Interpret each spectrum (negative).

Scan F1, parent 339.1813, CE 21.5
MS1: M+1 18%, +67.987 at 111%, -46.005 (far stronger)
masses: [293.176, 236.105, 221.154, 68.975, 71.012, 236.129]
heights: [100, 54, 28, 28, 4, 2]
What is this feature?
Composition C18H27O6-; not identified further. (p = 0.99). Eluted at 69 s.
Peak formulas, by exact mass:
m/z 221.154 C14H21O2-
m/z 236.105 C13H16O4-•
m/z 293.176 C17H25O4-

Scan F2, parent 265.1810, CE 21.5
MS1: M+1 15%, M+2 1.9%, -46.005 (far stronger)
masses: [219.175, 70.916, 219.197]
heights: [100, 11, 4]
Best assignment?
Composition C16H25O3-; not identified further. (p = 0.99). Eluted at 191 s.
Peak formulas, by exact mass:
m/z 219.175 C15H23O-

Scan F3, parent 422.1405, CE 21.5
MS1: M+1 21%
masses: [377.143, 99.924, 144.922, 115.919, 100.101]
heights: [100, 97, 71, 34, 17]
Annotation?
Not annotated. Eluted at 210 s.

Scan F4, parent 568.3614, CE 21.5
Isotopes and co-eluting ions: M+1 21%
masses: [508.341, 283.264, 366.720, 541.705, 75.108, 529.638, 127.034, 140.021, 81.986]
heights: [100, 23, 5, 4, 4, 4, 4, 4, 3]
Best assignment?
Fragments are those of a lysophosphatidylcholine. Mass fits LPC 18:0, C26H54NO7P, as [M+HCOO]-. Eluted at 257 s.
Peak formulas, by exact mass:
m/z 283.264 C18H35O2-
m/z 508.341 C25H51NO7P-

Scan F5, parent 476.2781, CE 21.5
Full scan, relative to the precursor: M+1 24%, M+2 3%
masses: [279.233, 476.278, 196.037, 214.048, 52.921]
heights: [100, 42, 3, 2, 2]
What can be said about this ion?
lysophosphatidylethanolamine; LPE 18:2; C23H44NO7P; [M-H]-. Eluted at 123 s.
Peak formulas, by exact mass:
m/z 279.233 C18H31O2-
m/z 476.278 C23H43NO7P- (precursor)

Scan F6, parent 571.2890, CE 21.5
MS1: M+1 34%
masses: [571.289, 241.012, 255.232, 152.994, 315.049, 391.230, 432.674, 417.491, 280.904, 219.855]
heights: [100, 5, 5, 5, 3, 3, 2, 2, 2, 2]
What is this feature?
LPI 16:0, C25H49O12P, [M-H]-; lysophosphatidylinositol by its class-specific fragments. Eluted at 130 s.
Peak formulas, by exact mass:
m/z 241.012 C6H10O8P-
m/z 255.232 C16H31O2-
m/z 315.049 C9H16O10P-
m/z 571.289 C25H48O12P- (precursor)

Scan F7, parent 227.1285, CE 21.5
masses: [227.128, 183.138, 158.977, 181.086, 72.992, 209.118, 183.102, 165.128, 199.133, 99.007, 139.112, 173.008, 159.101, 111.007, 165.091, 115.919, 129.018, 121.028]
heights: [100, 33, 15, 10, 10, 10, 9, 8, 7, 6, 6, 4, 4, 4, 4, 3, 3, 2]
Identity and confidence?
Ion C12H19O4-, likely [M-H]- of C12H20O4; structure open. (p = 0.94). Eluted at 62 s.
Peak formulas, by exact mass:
m/z 165.128 C11H17O-
m/z 181.086 C10H13O3-
m/z 183.102 C10H15O3-
m/z 183.138 C11H19O2-
m/z 209.118 C12H17O3-
m/z 227.128 C12H19O4- (precursor)

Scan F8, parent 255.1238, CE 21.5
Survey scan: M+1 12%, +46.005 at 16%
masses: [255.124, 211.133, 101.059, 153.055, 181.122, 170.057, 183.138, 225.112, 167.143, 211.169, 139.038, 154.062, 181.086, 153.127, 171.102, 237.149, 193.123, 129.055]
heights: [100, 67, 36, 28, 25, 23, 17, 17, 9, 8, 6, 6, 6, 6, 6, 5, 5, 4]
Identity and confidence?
Composition C13H19O5-; not identified further. (p = 0.97). Eluted at 62 s.
Peak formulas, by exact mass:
m/z 153.055 C8H9O3-
m/z 167.143 C11H19O-
m/z 171.102 C9H15O3-
m/z 181.086 C10H13O3-
m/z 183.138 C11H19O2-
m/z 193.123 C12H17O2-
m/z 211.133 C12H19O3-
m/z 225.112 C12H17O4-
m/z 255.124 C13H19O5- (precursor)

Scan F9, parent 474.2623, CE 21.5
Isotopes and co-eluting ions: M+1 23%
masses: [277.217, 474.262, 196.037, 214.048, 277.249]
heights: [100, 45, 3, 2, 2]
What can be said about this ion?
Lipid LPE 18:3 (C23H42NO7P, [M-H]-); chains and positions are not fixed. (p = 0.91). Eluted at 101 s.
Peak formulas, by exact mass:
m/z 277.217 C18H29O2-
m/z 474.262 C23H41NO7P- (precursor)

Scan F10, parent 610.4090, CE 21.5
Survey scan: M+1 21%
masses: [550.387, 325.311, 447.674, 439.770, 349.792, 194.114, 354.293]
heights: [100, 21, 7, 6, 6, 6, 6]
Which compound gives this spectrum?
Lipid: LPC 21:0 (C29H60NO7P, [M+HCOO]-). Branching and the place of the chain on the backbone are not determined. Eluted at 448 s.
Peak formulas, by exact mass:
m/z 325.311 C21H41O2-
m/z 550.387 C28H57NO7P-

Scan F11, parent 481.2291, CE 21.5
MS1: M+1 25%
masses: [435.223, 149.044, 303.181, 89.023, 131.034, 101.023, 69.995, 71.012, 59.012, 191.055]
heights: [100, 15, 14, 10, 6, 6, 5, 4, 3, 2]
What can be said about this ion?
Composition C21H37O12-; not identified further. Class: Fatty Acyls. (p = 1.00). Eluted at 61 s.
Peak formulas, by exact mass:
m/z 303.181 C15H27O6-
m/z 435.223 C20H35O10-

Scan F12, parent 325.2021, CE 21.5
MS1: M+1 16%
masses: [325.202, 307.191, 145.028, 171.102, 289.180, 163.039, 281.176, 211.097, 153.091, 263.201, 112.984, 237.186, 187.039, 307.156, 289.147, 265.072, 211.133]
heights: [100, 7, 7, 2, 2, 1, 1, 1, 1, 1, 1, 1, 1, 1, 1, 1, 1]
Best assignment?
Ion C18H29O5-, likely [M-H]- of C18H30O5; structure open. (p = 0.99). Eluted at 61 s.
Peak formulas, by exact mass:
m/z 163.039 C9H7O3-
m/z 171.102 C9H15O3-
m/z 211.097 C11H15O4-
m/z 211.133 C12H19O3-
m/z 237.186 C15H25O2-
m/z 263.201 C17H27O2-
m/z 281.176 C16H25O4-
m/z 289.180 C18H25O3-
m/z 307.191 C18H27O4-
m/z 325.202 C18H29O5- (precursor)

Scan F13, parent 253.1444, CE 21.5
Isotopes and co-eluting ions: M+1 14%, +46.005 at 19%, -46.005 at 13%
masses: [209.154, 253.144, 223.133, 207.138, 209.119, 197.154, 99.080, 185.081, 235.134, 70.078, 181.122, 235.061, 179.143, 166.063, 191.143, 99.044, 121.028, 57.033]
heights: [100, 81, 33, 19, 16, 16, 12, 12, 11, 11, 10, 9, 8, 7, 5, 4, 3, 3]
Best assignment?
Composition C14H21O4-; not identified further. (p = 1.00). Eluted at 61 s.
Peak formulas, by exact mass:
m/z 181.122 C11H17O2-
m/z 185.081 C9H13O4-
m/z 191.143 C13H19O-
m/z 197.154 C12H21O2-
m/z 207.138 C13H19O2-
m/z 209.154 C13H21O2-
m/z 223.133 C13H19O3-
m/z 235.134 C14H19O3-
m/z 253.144 C14H21O4- (precursor)

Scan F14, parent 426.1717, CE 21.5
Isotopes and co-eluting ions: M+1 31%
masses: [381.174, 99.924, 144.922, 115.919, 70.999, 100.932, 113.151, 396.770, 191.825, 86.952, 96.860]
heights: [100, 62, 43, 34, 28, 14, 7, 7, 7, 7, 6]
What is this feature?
No annotation. Eluted at 369 s.

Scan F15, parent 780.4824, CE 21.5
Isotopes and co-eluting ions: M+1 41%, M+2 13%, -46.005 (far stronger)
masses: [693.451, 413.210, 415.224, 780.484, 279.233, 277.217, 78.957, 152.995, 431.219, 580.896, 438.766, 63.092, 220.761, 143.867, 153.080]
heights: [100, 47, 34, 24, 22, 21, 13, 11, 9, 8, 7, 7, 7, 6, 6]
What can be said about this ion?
PS 18:2_18:3, C42H72NO10P, [M-H]-; phosphatidylserine by its class-specific fragments. Eluted at 584 s.
Peak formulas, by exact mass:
m/z 277.217 C18H29O2-
m/z 279.233 C18H31O2-
m/z 413.210 C21H34O6P-
m/z 415.224 C21H36O6P-
m/z 693.451 C39H66O8P-
m/z 780.484 C42H71NO10P- (precursor)

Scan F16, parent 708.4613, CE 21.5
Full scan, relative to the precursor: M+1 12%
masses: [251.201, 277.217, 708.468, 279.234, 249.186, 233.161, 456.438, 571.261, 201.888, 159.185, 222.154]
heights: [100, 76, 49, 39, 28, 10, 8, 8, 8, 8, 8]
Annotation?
Ion C39H67NO8P-, likely [M-H]- of C39H68NO8P; structure open. Class: Glycerophospholipids. (p = 0.97). Eluted at 565 s.
Peak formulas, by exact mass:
m/z 249.186 C16H25O2-
m/z 251.201 C16H27O2-
m/z 277.217 C18H29O2-
m/z 708.468 C39H67NO8P- (precursor)

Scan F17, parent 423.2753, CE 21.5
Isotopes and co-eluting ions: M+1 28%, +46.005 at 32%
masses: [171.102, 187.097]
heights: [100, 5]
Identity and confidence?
Composition C24H39O6-; not identified further. (p = 0.95). Eluted at 92 s.
Peak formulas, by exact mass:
m/z 171.102 C9H15O3-
m/z 187.097 C9H15O4-

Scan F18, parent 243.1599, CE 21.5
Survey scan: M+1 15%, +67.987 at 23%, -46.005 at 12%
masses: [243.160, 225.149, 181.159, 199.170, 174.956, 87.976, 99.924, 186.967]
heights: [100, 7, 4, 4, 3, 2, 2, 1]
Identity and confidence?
Composition C13H23O4-; not identified further. (p = 1.00). Eluted at 67 s.
Peak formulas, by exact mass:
m/z 181.159 C12H21O-
m/z 199.170 C12H23O2-
m/z 225.149 C13H21O3-
m/z 243.160 C13H23O4- (precursor)

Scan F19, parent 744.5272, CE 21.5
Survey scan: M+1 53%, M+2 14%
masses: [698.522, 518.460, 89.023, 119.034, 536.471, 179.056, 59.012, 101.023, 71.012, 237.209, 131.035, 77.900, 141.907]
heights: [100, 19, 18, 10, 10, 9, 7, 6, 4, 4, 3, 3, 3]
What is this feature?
Composition C40H74NO11-; not identified further. Class: Sphingolipids. (p = 0.98). Eluted at 605 s.
Peak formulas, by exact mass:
m/z 179.056 C6H11O6-
m/z 698.522 C39H72NO9-

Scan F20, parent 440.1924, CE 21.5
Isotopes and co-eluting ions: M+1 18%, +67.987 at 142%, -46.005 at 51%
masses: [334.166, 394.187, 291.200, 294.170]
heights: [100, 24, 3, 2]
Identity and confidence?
Composition C21H30NO9-; not identified further. (p = 1.00). Eluted at 73 s.
Peak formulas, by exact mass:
m/z 334.166 C18H24NO5-
m/z 394.187 C20H28NO7-

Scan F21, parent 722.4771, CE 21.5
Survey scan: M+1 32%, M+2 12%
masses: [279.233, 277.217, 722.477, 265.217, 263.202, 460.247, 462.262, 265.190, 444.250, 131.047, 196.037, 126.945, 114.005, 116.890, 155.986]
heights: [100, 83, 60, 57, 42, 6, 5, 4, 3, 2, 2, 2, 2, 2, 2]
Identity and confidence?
[M-H]- of PE 35:5, C40H70NO8P (rule-based lipid annotation). Sum composition; the individual chains are not resolved. Eluted at 610 s.
Peak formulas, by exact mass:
m/z 263.202 C17H27O2-
m/z 265.217 C17H29O2-
m/z 277.217 C18H29O2-
m/z 279.233 C18H31O2-
m/z 460.247 C22H39NO7P-
m/z 462.262 C22H41NO7P-
m/z 722.477 C40H69NO8P- (precursor)

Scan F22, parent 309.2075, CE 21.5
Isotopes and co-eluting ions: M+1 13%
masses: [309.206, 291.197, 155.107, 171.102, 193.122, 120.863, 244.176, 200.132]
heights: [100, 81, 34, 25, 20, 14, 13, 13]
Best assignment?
Ion C18H29O4-, likely [M-H]- of C18H30O4; structure open. Class: Fatty Acyls. (p = 0.94). Eluted at 399 s.
Peak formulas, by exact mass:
m/z 171.102 C9H15O3-
m/z 193.122 C12H17O2-
m/z 291.197 C18H27O3-
m/z 309.206 C18H29O4- (precursor)

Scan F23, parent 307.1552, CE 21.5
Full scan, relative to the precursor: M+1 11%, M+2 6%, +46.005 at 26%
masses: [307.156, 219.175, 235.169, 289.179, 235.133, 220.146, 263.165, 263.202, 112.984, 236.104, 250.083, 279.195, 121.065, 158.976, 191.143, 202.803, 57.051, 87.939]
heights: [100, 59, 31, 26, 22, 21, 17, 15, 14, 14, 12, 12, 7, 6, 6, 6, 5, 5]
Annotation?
Composition C17H23O5-; not identified further. (p = 0.94). Eluted at 63 s.
Peak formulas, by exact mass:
m/z 191.143 C13H19O-
m/z 219.175 C15H23O-
m/z 220.146 C14H20O2-•
m/z 235.133 C14H19O3-
m/z 235.169 C15H23O2-
m/z 236.104 C13H16O4-•
m/z 263.165 C16H23O3-
m/z 307.156 C17H23O5- (precursor)

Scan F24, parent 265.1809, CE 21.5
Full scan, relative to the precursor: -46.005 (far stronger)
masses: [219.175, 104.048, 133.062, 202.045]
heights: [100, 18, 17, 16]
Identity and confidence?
Composition C16H25O3-; not identified further. (p = 0.99). Eluted at 213 s.
Peak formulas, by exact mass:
m/z 219.175 C15H23O-

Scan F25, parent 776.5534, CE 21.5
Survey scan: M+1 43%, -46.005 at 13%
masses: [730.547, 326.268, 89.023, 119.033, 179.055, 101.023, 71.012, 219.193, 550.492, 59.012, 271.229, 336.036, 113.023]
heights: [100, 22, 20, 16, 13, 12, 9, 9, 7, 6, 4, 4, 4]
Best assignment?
Composition C41H78NO12-; not identified further. (p = 0.99). Eluted at 632 s.
Peak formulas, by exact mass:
m/z 179.055 C6H11O6-
m/z 730.547 C40H76NO10-

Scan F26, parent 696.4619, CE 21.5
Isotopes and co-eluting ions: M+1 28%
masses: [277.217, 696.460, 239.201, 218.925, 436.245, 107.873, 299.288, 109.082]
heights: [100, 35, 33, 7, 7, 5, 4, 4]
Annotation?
Ion formula probably C38H67NO8P-. Eluted at 607 s.
Peak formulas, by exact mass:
m/z 239.201 C15H27O2-
m/z 277.217 C18H29O2-
m/z 696.460 C38H67NO8P- (precursor)

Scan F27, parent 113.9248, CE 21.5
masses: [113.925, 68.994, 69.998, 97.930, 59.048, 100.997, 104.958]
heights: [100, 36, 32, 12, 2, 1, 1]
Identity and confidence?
Unassigned. Eluted at 160 s.

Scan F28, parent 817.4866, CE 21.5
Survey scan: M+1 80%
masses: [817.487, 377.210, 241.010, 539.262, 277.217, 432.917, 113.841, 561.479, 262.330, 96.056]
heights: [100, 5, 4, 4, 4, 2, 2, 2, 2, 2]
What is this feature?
Ion C42H74O13P-, likely [M-H]- of C42H75O13P; structure open. Class: Glycerophospholipids. (p = 0.93). Eluted at 570 s.
Peak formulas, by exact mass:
m/z 277.217 C18H29O2-
m/z 377.210 C18H34O6P-
m/z 539.262 C24H44O11P-
m/z 817.487 C42H74O13P- (precursor)

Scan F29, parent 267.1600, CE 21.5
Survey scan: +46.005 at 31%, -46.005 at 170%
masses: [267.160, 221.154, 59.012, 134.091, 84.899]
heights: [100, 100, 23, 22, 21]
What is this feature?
Composition C15H23O4-; not identified further. (p = 0.95). Eluted at 100 s.
Peak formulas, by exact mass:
m/z 221.154 C14H21O2-
m/z 267.160 C15H23O4- (precursor)

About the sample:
Sample origin: Solanum lycopersicum
Acquired on: Thermo Q Exactive Plus Orbitrap
Treatment: control (no waterlogging)
Material: roots
Method: C30 reversed phase, negative mode
Strain: Moneymaker
Extract: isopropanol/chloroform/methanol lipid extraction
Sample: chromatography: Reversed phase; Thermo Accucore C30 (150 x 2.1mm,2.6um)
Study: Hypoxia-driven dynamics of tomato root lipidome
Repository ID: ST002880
